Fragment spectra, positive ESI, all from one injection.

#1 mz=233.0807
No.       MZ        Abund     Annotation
1         233.081   84        C13H13O4+ precursor
2         215.071   999       C13H11O3+
3         187.076   446       C12H11O2+
4         184.052   57
5         183.044   61        C12H7O2+
6         176.047   119       C10H8O3+•
7         172.052   100       C11H8O2+•
8         162.068   184       C10H10O2+•
9         159.081   66        C11H11O+
10        155.050   60        C11H7O+
11        147.044   111       C9H7O2+
12        146.036   53
13        145.065   776       C10H9O+
14        144.057   148       C10H8O+•
15        133.065   42        C9H9O+
16        115.055   53        C9H7+
17        91.055    46        C7H7+
Call: C13H13O4+; most likely C13H12O4 as [M+H]+. No structure assigned. Retention 6.2 min.

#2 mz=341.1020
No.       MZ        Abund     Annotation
1         341.102   999       C19H17O6+ precursor
2         323.129   216
3         323.092   395       C19H15O5+
4         313.108   203       C18H17O5+
5         311.129   115
6         310.083   257
7         309.076   646       C18H13O5+
8         298.084   190       C17H14O5+•
9         295.097   227       C18H15O4+
10        291.101   315
11        285.112   104       C17H17O4+
12        281.081   462       C17H13O4+
13        280.074   192       C17H12O4+•
14        271.097   214       C16H15O4+
15        270.089   298       C16H14O4+•
16        267.102   120       C17H15O3+
17        267.066   132       C16H11O4+
18        263.071   414       C17H11O3+
19        255.066   210       C15H11O4+
20        253.086   429       C16H13O3+
21        252.079   147       C16H12O3+•
22        235.076   117       C16H11O2+
23        227.071   104       C14H11O3+
24        217.087   100       C13H13O3+
25        202.063   204       C12H10O3+•
26        201.055   261       C12H9O3+
27        189.055   529       C11H9O3+
28        187.075   212       C12H11O2+
29        175.076   157       C11H11O2+
30        174.068   108       C11H10O2+•
31        173.060   104       C11H9O2+
32        161.060   353       C10H9O2+
33        139.039   125       C7H7O3+
34        137.060   423       C8H9O2+
35        133.065   245       C9H9O+
36        111.045   121       C6H7O2+
Call: The ion is C19H17O6+. Retention 6.2 min.

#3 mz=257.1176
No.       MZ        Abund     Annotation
1         257.118   999       C16H17O3+ precursor
2         240.196   24
3         239.107   65        C16H15O2+
4         213.091   525       C14H13O2+
5         165.055   45        C9H9O3+
6         151.075   43        C9H11O2+
7         131.049   58        C9H7O+
8         105.034   223       C7H5O+
9         91.055    264       C7H7+
Call: The ion is C16H17O3+. Retention 6.3 min.

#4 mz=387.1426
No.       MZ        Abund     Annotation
1         387.143   182       C21H23O7+ precursor
2         369.132   57
3         357.132   103
4         351.123   101       C21H19O5+
5         339.123   59        C20H19O5+
6         337.108   241       C20H17O5+
7         319.098   103       C20H15O4+
8         309.111   55
9         307.097   73        C19H15O4+
10        305.081   148
11        291.102   65        C19H15O3+
12        287.071   48        C19H11O3+
13        279.103   75        C18H15O3+
14        277.087   69        C18H13O3+
15        247.075   51
16        235.097   53        C13H15O4+
17        215.071   43        C13H11O3+
18        203.071   82        C12H11O3+
19        195.065   58        C10H11O4+
20        191.071   116       C11H11O3+
21        181.050   162       C9H9O4+
22        175.076   67        C11H11O2+
23        173.060   43        C11H9O2+
24        167.071   363       C9H11O3+
25        151.040   54        C8H7O3+
26        137.060   999       C8H9O2+
27        131.050   47        C9H7O+
28        107.050   64        C7H7O+
Call: The ion is C21H23O7+. Retention 6.3 min.

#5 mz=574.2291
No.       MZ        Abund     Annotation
1         292.088   204       C7H18NO11+
2         291.085   195
3         267.087   396       C13H15O6+
4         249.077   84        C13H13O5+
5         231.066   41        C13H11O4+
6         127.039   151       C6H7O3+
7         121.029   49        C7H5O2+
8         107.050   351       C7H7O+
9         105.034   999       C7H5O+
Call: The ion is C29H36NO11+. Retention 6.5 min.

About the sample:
Sample origin: Mus musculus
Instrument: Q Exactive
Preparation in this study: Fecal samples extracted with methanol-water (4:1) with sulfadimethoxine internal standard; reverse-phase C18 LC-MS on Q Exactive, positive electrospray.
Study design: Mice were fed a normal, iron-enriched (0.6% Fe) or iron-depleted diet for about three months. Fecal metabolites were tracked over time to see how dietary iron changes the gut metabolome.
This injection: health: healthy; method: C18 reverse phase, positive ESI, Q Exactive; material: feces; extract: methanol-water (4:1)
Study: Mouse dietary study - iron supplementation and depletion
